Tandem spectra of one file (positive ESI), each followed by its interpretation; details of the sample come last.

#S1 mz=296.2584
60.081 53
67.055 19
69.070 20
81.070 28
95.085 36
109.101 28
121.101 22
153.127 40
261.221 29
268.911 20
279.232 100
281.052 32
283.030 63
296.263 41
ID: The ion is C18H34NO2+. RT = 14.5 min

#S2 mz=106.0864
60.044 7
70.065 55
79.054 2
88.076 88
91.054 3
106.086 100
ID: The ion is C4H12NO2+. Class: Organonitrogen compounds. RT = 14.5 min

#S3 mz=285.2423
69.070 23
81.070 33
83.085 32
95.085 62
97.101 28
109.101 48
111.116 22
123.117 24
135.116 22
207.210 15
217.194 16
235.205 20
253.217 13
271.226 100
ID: Ion C17H33O3+, likely [M+H]+ of C17H32O3; structure open. RT = 14.4 min.
Candidates for C17H32O3 [M+H]+, with the chance of each: methyl 12-oxohexadecanoate, CCCCC(=O)CCCCCCCCCCC(=O)OC, p=0.10; methyl 11-oxohexadecanoate, CCCCCC(=O)CCCCCCCCCC(=O)OC, p=0.03; other, p=0.87

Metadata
Organism or sample type: Mus musculus
Instrument: Q Exactive HF
Sample: material: pancreatic islets
Data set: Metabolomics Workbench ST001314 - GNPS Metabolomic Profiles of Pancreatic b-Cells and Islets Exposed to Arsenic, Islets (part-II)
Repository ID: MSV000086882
